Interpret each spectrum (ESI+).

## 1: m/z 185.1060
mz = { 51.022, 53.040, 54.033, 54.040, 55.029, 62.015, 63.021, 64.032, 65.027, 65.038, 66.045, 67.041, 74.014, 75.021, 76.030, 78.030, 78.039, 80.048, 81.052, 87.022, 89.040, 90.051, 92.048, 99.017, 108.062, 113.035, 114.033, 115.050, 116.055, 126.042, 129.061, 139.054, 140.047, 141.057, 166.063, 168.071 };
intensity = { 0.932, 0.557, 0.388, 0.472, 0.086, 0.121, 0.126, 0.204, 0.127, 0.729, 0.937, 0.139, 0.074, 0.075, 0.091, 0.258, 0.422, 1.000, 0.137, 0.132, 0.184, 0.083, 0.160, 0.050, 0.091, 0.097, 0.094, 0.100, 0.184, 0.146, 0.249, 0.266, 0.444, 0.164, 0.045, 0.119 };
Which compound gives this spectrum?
Likely formula C12H12N2 ([M+H]+, ion C12H13N2+). Retention 1.9 min.
Peaks:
  51.022 C4H3+
  53.040 C4H5+
  54.033 C3H4N+
  55.029 C2H3N2+
  63.021 C5H3+
  65.038 C5H5+
  80.048 C5H6N+
  89.040 C7H5+ (loss of C5H8N2)
  92.048 C6H6N+ (loss of C6H7N)
  139.054 C11H7+ (loss of CH6N2)
  140.047 C10H6N+ (loss of C2H7N)

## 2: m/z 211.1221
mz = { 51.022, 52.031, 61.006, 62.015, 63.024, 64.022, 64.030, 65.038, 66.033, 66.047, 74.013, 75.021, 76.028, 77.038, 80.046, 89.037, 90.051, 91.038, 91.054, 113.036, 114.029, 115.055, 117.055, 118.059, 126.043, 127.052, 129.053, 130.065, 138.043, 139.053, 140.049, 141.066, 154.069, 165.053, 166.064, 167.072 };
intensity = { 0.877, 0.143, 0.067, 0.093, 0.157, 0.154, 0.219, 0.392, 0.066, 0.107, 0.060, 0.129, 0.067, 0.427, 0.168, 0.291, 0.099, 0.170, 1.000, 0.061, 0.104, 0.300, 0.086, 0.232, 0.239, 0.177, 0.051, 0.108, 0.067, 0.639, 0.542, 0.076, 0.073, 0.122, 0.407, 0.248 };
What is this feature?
Likely formula C14H14N2 ([M+H]+, ion C14H15N2+). Retention 1.9 min.
Chance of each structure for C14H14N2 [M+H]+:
  7% N,N-diphenylaziridin-1-amine, c1ccc(N(c2ccccc2)N2CC2)cc1
  5% 2-ethenyl-1,1-diphenylhydrazine, C=CNN(c1ccccc1)c1ccccc1
  88% not listed
Peaks:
  51.022 C4H3+
  65.038 C5H5+
  77.038 C6H5+
  89.037 C7H5+
  91.054 C7H7+
  115.055 C9H7+ (loss of C5H8N2)
  130.065 C9H8N+ (loss of C5H7N)
  139.053 C11H7+ (loss of C3H8N2)
  140.049 C10H6N+ (loss of C4H9N)
  166.064 C12H8N+ (loss of C2H7N)

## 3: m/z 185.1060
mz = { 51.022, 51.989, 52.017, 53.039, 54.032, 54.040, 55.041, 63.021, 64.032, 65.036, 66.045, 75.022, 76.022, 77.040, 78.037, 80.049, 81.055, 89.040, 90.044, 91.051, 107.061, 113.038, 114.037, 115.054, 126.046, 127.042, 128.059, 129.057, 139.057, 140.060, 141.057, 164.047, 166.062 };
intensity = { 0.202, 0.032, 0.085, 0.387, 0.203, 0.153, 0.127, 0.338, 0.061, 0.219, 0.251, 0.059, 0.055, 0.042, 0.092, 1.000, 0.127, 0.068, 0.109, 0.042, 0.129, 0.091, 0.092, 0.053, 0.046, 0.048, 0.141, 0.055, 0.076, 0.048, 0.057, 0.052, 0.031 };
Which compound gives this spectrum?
Likely formula C12H12N2 ([M+H]+, ion C12H13N2+). Retention 1.9 min.
Peaks:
  51.022 C4H3+
  52.017 C3H2N+
  53.039 C4H5+
  63.021 C5H3+
  77.040 C6H5+
  80.049 C5H6N+
  89.040 C7H5+ (loss of C5H8N2)
  107.061 C6H7N2+ (loss of C6H6)
  113.038 C9H5+ (loss of C3H8N2)
  115.054 C9H7+ (loss of C3H6N2)

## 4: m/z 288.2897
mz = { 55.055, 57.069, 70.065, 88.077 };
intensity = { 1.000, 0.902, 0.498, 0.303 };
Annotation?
Likely formula C17H37NO2 ([M+H]+, ion C17H38NO2+). Retention 2.1 min.
Chance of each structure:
  37% 2-[3-ethylundecyl(2-hydroxyethyl)amino]ethanol, CCCCCCCCC(CC)CCN(CCO)CCO as [M+H]+
  9% Methyl hexadecanoate, CCCCCCCCCCCCCCCC(=O)OC as [M+NH4]+
  54% not listed
Peaks:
  55.055 C4H7+
  57.069 C4H9+
  70.065 C4H8N+
  88.077 C4H10NO+

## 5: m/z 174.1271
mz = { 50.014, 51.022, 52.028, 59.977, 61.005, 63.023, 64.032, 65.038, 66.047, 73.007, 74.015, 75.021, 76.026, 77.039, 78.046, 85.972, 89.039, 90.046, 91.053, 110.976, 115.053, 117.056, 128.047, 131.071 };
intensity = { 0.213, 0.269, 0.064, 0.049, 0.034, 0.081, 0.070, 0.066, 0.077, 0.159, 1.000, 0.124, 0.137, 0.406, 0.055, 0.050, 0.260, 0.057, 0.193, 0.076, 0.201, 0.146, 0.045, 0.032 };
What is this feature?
Formula C12H15N, ion [M+H]+. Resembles 2,2,4-Trimethyl-1,2-dihydroquinoline (c12ccccc1NC(C)(C)C=C2C) but not peak for peak; possibly an isomer. Retention 2.2 min.
Peaks:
  51.022 C4H3+
  63.023 C5H3+
  65.038 C5H5+
  77.039 C6H5+ (loss of C6H11N)
  89.039 C7H5+ (loss of C5H11N)
  91.053 C7H7+ (loss of C5H9N)
  115.053 C9H7+ (loss of C3H9N)

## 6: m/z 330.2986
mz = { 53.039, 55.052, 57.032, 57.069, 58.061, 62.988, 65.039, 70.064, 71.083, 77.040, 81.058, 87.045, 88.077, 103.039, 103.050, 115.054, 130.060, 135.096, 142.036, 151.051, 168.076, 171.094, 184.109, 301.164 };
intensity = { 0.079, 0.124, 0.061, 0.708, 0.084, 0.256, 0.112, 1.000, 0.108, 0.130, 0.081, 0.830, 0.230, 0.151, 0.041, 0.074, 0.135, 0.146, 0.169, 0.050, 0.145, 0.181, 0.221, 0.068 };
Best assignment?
Ion formula C19H40NO3+; adduct and structure open. Retention 2.2 min.
Peaks:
  53.039 C4H5+
  55.052 C4H7+
  57.032 C3H5O+
  57.069 C4H9+
  65.039 C5H5+
  70.064 C4H8N+
  87.045 C4H7O2+
  88.077 C4H10NO+
  103.039 C4H7O3+

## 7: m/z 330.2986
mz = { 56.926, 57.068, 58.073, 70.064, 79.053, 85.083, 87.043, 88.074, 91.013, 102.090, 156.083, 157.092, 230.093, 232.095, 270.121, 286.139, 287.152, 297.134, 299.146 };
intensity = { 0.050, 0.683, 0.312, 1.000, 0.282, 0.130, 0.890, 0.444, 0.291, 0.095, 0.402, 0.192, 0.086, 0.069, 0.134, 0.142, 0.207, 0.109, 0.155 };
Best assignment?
Ion formula C19H40NO3+; adduct and structure open. Retention 2.3 min.
Peaks:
  57.068 C4H9+
  70.064 C4H8N+
  79.053 C6H7+
  87.043 C4H7O2+
  88.074 C4H10NO+
  102.090 C5H12NO+

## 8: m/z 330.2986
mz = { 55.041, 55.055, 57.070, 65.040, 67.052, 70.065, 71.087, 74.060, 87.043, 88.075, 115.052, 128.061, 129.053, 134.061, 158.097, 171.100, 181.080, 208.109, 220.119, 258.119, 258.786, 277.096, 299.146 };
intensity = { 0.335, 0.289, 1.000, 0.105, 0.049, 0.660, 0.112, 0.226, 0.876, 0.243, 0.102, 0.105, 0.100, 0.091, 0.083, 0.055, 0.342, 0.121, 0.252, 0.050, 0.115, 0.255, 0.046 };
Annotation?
Ion formula C19H40NO3+; adduct and structure open. Retention 2.3 min.
Peaks:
  55.055 C4H7+
  57.070 C4H9+
  67.052 C5H7+
  70.065 C4H8N+
  74.060 C3H8NO+
  87.043 C4H7O2+
  88.075 C4H10NO+
  129.053 C6H9O3+
  171.100 C9H15O3+

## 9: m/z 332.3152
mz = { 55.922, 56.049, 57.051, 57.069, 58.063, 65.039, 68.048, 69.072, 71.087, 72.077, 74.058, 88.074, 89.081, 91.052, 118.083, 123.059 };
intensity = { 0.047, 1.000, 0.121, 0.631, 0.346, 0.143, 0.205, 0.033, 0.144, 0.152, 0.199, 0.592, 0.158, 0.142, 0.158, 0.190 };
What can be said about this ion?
Ion formula C19H42NO3+; adduct and structure open. Retention 2.4 min.
Chance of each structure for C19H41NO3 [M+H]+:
  13% CCCCCCCCCCCCCCC[N+]([O-])(CCO)CCO (in silico)
  4% 2-[3-dodecoxypropyl(2-hydroxyethyl)amino]ethanol, CCCCCCCCCCCCOCCCN(CCO)CCO
  3% CCCCCCCCCCCCCCOCN(CCO)CCO (in silico)
  80% not listed
Peaks:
  56.049 C3H6N+
  57.069 C4H9+
  58.063 C3H8N+
  65.039 C5H5+
  68.048 C4H6N+
  71.087 C5H11+
  88.074 C4H10NO+

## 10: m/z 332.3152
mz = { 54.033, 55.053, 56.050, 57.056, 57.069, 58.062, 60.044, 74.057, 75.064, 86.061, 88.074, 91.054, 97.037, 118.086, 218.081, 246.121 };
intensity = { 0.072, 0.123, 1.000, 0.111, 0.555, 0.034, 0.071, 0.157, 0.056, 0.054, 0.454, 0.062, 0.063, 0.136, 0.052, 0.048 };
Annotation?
Ion formula C19H42NO3+; adduct and structure open. Retention 2.4 min.
Chance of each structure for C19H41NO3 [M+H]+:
  13% CCCCCCCCCCCCCCC[N+]([O-])(CCO)CCO (in silico)
  4% 2-[3-dodecoxypropyl(2-hydroxyethyl)amino]ethanol, CCCCCCCCCCCCOCCCN(CCO)CCO
  3% CCCCCCCCCCCCCCOCN(CCO)CCO (in silico)
  80% not listed
Peaks:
  54.033 C3H4N+
  55.053 C4H7+
  56.050 C3H6N+
  57.069 C4H9+
  60.044 C2H6NO+
  86.061 C4H8NO+
  88.074 C4H10NO+
  91.054 C7H7+
  118.086 C5H12NO2+

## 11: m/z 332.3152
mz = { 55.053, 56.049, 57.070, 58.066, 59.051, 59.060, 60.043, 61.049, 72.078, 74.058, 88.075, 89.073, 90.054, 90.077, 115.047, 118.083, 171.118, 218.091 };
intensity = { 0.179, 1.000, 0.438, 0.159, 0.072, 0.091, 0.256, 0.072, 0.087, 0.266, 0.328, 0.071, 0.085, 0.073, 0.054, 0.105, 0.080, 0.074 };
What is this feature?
Ion formula C19H42NO3+; adduct and structure open. Retention 2.4 min.
Chance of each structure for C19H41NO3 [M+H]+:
  13% CCCCCCCCCCCCCCC[N+]([O-])(CCO)CCO (in silico)
  4% 2-[3-dodecoxypropyl(2-hydroxyethyl)amino]ethanol, CCCCCCCCCCCCOCCCN(CCO)CCO
  3% CCCCCCCCCCCCCCOCN(CCO)CCO (in silico)
  80% not listed
Peaks:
  55.053 C4H7+
  56.049 C3H6N+
  57.070 C4H9+
  58.066 C3H8N+
  60.043 C2H6NO+
  74.058 C3H8NO+
  88.075 C4H10NO+
  90.054 C3H8NO2+

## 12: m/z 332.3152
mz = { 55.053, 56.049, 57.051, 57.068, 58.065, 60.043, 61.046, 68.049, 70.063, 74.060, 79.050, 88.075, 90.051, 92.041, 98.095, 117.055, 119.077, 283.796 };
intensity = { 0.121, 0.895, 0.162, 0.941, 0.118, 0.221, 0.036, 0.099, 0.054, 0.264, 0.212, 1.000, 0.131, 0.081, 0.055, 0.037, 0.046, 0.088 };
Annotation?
Ion formula C19H42NO3+; adduct and structure open. Retention 2.4 min.
Chance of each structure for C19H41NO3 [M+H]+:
  13% CCCCCCCCCCCCCCC[N+]([O-])(CCO)CCO (in silico)
  4% 2-[3-dodecoxypropyl(2-hydroxyethyl)amino]ethanol, CCCCCCCCCCCCOCCCN(CCO)CCO
  3% CCCCCCCCCCCCCCOCN(CCO)CCO (in silico)
  80% not listed
Peaks:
  55.053 C4H7+
  56.049 C3H6N+
  57.068 C4H9+
  58.065 C3H8N+
  60.043 C2H6NO+
  68.049 C4H6N+
  70.063 C4H8N+
  74.060 C3H8NO+
  88.075 C4H10NO+
  98.095 C6H12N+

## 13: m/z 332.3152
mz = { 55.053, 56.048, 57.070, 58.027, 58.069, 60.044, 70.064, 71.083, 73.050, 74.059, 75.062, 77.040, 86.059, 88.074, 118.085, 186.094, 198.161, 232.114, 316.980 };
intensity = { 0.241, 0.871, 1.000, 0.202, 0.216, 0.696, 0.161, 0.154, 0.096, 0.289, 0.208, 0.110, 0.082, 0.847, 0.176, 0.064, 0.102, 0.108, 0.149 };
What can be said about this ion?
Ion formula C19H42NO3+; adduct and structure open. Retention 2.4 min.
Chance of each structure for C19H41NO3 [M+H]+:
  13% CCCCCCCCCCCCCCC[N+]([O-])(CCO)CCO (in silico)
  4% 2-[3-dodecoxypropyl(2-hydroxyethyl)amino]ethanol, CCCCCCCCCCCCOCCCN(CCO)CCO
  3% CCCCCCCCCCCCCCOCN(CCO)CCO (in silico)
  80% not listed
Peaks:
  55.053 C4H7+
  56.048 C3H6N+
  57.070 C4H9+
  60.044 C2H6NO+
  70.064 C4H8N+
  74.059 C3H8NO+
  86.059 C4H8NO+
  88.074 C4H10NO+
  118.085 C5H12NO2+

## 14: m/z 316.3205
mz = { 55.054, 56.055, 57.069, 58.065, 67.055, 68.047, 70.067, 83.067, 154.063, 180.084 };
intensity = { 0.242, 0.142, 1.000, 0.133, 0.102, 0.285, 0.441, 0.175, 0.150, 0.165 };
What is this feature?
Ion formula C19H42NO2+; adduct and structure open. Retention 2.4 min.
Chance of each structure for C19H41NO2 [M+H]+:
  26% 2-[2-hydroxyethyl(pentadecyl)amino]ethanol, CCCCCCCCCCCCCCCN(CCO)CCO
  74% not listed
Peaks:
  55.054 C4H7+
  57.069 C4H9+
  58.065 C3H8N+
  67.055 C5H7+

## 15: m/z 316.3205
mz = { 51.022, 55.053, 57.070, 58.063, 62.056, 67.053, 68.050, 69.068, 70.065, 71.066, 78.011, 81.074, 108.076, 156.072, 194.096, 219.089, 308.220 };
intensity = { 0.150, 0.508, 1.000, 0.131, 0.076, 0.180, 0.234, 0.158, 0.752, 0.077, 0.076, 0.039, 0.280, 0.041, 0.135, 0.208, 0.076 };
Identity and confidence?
Ion formula C19H42NO2+; adduct and structure open. Retention 2.4 min.
Chance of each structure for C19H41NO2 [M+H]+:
  26% 2-[2-hydroxyethyl(pentadecyl)amino]ethanol, CCCCCCCCCCCCCCCN(CCO)CCO
  74% not listed
Peaks:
  51.022 C4H3+
  55.053 C4H7+
  57.070 C4H9+
  58.063 C3H8N+
  67.053 C5H7+
  68.050 C4H6N+
  70.065 C4H8N+

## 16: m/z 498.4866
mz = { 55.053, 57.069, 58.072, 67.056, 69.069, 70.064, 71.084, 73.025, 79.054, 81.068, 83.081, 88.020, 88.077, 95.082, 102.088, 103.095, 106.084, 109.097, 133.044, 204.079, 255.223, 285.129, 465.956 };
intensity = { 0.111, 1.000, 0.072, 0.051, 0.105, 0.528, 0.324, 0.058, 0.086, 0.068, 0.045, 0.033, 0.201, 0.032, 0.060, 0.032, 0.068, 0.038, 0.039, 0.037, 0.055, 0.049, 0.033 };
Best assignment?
Ion formula C31H64NO3+; adduct and structure open. Retention 2.5 min.
Peaks:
  55.053 C4H7+
  57.069 C4H9+
  69.069 C5H9+
  71.084 C5H11+
  79.054 C6H7+
  81.068 C6H9+

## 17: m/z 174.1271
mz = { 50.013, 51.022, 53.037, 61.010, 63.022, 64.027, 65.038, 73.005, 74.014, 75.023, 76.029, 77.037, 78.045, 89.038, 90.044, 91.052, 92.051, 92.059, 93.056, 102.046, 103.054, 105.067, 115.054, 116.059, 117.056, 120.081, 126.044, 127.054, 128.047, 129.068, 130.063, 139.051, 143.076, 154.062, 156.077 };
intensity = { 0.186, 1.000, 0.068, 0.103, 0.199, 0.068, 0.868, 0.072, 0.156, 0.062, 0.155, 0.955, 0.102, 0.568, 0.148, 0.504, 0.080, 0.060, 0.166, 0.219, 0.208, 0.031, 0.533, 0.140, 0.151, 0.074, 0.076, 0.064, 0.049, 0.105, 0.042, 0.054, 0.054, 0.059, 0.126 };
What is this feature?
Ion formula C12H16N+; adduct and structure open. Retention 2.5 min.
Peaks:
  51.022 C4H3+
  53.037 C4H5+
  63.022 C5H3+
  65.038 C5H5+
  77.037 C6H5+ (loss of C6H11N)
  89.038 C7H5+ (loss of C5H11N)
  103.054 C8H7+ (loss of C4H9N)
  115.054 C9H7+ (loss of C3H9N)
  120.081 C8H10N+ (loss of C4H6)

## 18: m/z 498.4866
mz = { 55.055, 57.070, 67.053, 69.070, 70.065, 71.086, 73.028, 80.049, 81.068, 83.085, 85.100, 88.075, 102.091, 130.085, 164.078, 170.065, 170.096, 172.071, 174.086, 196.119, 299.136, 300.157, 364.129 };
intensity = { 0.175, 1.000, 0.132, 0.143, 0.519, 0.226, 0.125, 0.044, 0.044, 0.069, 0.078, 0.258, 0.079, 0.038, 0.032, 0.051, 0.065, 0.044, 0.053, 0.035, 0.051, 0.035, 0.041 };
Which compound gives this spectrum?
Ion formula C31H64NO3+; adduct and structure open. Retention 2.6 min.
Peaks:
  55.055 C4H7+
  57.070 C4H9+
  67.053 C5H7+
  69.070 C5H9+
  71.086 C5H11+
  73.028 C3H5O2+
  83.085 C6H11+
  85.100 C6H13+

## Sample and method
Organism: Antarctic bacteria
MS platform: Agilent QTOF
Preparation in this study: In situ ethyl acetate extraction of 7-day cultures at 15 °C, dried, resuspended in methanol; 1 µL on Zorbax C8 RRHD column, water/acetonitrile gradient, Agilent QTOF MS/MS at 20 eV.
Medium: ISP4
Data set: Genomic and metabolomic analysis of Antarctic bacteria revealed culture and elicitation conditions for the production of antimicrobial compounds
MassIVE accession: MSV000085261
